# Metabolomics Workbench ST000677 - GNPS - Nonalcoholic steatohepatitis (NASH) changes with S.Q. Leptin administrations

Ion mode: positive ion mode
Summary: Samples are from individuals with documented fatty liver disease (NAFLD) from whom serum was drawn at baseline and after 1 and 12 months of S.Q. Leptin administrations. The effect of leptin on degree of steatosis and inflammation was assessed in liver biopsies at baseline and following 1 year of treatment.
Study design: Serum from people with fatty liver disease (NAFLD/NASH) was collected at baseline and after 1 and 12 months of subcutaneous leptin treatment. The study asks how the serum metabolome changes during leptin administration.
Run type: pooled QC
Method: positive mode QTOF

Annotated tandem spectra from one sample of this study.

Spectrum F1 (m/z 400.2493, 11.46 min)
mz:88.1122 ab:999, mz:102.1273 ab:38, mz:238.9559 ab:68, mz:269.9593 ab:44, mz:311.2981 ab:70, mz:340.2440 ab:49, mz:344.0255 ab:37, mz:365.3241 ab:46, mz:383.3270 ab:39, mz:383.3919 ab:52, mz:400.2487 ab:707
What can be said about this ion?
Unassigned.

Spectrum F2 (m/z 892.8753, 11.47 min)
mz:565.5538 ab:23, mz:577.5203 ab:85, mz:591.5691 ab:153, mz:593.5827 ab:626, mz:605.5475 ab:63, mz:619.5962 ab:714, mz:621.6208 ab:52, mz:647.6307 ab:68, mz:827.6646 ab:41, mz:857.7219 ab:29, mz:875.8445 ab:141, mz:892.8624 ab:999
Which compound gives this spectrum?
Unassigned.

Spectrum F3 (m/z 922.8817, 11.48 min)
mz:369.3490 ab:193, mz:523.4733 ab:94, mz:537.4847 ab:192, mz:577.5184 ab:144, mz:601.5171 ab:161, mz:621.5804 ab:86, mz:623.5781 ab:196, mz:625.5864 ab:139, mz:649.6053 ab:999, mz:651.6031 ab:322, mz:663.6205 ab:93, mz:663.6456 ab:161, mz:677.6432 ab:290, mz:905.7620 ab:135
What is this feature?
Level 3: TG 55:0 | C58H112O6 | [M+NH4]+.
Peak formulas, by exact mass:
  369.3490 C27H45+
  523.4733 C33H63O4+
  537.4847 C34H65O4+
  621.5804 C40H77O4+
  677.6432 C44H85O4+

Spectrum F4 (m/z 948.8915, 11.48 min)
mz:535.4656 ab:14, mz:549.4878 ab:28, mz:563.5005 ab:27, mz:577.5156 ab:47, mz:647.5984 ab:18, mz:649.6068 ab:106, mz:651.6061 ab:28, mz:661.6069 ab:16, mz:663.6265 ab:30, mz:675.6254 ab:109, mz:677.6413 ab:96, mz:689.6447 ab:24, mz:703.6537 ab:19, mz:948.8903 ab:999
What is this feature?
Lipid: TG 57:1 (C60H114O6, [M+NH4]+).
Peak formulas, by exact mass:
  549.4878 C35H65O4+
  563.5005 C36H67O4+
  577.5156 C37H69O4+
  647.5984 C42H79O4+
  663.6265 C43H83O4+
  675.6254 C44H83O4+
  677.6413 C44H85O4+
  689.6447 C45H85O4+
  948.8903 C60H118NO6+ (precursor)

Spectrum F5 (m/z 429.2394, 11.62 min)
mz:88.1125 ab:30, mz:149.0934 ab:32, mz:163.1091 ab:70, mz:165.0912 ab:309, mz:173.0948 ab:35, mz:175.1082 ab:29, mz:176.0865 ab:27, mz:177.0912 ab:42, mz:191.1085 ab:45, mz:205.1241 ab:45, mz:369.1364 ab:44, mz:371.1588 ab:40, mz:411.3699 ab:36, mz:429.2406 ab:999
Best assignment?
Not annotated.

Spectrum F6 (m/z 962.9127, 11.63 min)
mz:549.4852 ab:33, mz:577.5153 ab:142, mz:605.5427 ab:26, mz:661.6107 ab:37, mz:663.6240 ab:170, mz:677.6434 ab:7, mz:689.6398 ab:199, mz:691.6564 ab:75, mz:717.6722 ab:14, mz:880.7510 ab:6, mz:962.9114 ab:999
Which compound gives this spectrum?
[M+NH4]+ of TG 58:1, C61H116O6 (rule-based lipid annotation).
Peak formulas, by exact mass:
  549.4852 C35H65O4+
  577.5153 C37H69O4+
  661.6107 C43H81O4+
  663.6240 C43H83O4+
  689.6398 C45H85O4+
  691.6564 C45H87O4+
  717.6722 C47H89O4+
  962.9114 C61H120NO6+ (precursor)

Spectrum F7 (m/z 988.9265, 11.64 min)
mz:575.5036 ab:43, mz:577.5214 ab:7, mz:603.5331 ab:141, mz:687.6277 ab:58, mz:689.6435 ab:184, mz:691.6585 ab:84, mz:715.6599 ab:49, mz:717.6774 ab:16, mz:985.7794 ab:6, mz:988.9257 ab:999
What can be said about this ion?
Level 3: TG 60:2 | C63H118O6 | [M+NH4]+.
Peak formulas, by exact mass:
  575.5036 C37H67O4+
  603.5331 C39H71O4+
  687.6277 C45H83O4+
  689.6435 C45H85O4+
  691.6585 C45H87O4+
  715.6599 C47H87O4+
  717.6774 C47H89O4+
  988.9257 C63H122NO6+ (precursor)

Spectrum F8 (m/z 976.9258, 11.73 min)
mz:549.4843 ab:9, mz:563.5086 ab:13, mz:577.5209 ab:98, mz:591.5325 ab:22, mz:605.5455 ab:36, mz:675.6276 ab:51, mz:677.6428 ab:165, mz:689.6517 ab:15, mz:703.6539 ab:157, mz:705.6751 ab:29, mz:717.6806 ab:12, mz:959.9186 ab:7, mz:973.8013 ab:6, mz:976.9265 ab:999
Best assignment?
Lipid: TG 59:1 (C62H118O6, [M+NH4]+).
Peak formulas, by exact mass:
  549.4843 C35H65O4+
  577.5209 C37H69O4+
  591.5325 C38H71O4+
  605.5455 C39H73O4+
  675.6276 C44H83O4+
  677.6428 C44H85O4+
  705.6751 C46H89O4+
  976.9265 C62H122NO6+ (precursor)

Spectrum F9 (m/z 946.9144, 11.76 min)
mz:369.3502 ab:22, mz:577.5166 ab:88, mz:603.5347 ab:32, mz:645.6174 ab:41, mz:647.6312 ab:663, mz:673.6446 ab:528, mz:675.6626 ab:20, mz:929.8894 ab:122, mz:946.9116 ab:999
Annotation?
Tentative composition C61H120NO5+.
Peak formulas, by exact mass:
  577.5166 C37H69O4+
  645.6174 C43H81O3+
  647.6312 C43H83O3+
  673.6446 C45H85O3+
  929.8894 C61H117O5+ loss of NH3
  946.9116 C61H120NO5+ (precursor)

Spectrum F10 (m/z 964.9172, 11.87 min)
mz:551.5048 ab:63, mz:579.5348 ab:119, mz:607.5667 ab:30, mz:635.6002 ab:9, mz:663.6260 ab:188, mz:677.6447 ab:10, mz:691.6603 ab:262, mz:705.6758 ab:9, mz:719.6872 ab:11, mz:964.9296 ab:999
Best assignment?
Tentative composition C61H122NO6+.
Peak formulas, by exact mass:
  551.5048 C35H67O4+
  579.5348 C37H71O4+
  607.5667 C39H75O4+
  663.6260 C43H83O4+
  691.6603 C45H87O4+
  719.6872 C47H91O4+
  964.9296 C61H122NO6+ (precursor)

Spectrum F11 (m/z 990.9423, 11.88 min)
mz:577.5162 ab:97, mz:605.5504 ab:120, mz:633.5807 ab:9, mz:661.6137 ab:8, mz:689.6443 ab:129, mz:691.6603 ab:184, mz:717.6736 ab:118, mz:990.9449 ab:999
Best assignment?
Level 3: TG 60:1 | C63H120O6 | [M+NH4]+.
Peak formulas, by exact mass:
  577.5162 C37H69O4+
  605.5504 C39H73O4+
  633.5807 C41H77O4+
  661.6137 C43H81O4+
  689.6443 C45H85O4+
  691.6603 C45H87O4+
  717.6736 C47H89O4+
  990.9449 C63H124NO6+ (precursor)

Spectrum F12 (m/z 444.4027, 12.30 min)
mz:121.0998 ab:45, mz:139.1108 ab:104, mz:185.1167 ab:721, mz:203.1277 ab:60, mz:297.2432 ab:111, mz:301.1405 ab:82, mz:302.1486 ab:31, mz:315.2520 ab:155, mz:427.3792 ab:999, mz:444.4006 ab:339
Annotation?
Likely formula C26H50O4 ([M+NH4]+, ion C26H54NO4+). Class: Fatty Acyls.
Peak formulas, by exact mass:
  139.1108 C9H15O+
  185.1167 C10H17O3+
  203.1277 C10H19O4+
  315.2520 C18H35O4+ loss of C8H19N
  427.3792 C26H51O4+ loss of NH3
  444.4006 C26H54NO4+ (precursor)
Candidates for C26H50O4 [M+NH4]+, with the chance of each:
  Dioctyl sebacate, CCCCCCCCOC(=O)CCCCCCCCC(=O)OCCCCCCCC, p=30%
  bis (2ethylhexyl) sebacate, CCCCC(CC)COC(=O)CCCCCCCCC(=O)OCC(CC)CCCC, p=9%
  bis(6-methylheptyl) decanedioate, CC(C)CCCCCOC(=O)CCCCCCCCC(=O)OCCCCCC(C)C, p=7%
  something else, p=54%

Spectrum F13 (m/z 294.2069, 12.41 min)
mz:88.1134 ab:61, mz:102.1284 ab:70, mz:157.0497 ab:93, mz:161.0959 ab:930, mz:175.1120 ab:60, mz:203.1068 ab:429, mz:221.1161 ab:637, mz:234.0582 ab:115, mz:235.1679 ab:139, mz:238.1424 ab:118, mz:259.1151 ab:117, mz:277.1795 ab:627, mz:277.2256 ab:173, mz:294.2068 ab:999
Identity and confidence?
Composition C17H28NO3+; not identified further.
Peak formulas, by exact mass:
  102.1284 C6H16N+ loss of C11H12O3
  161.0959 C11H13O+ loss of C6H15NO2
  175.1120 C12H15O+ loss of C5H13NO2
  221.1161 C13H17O3+ loss of C4H11N
  235.1679 C15H23O2+ loss of C2H5NO
  238.1424 C13H20NO3+ loss of C4H8
  277.1795 C17H25O3+ loss of NH3
  294.2068 C17H28NO3+ (precursor)
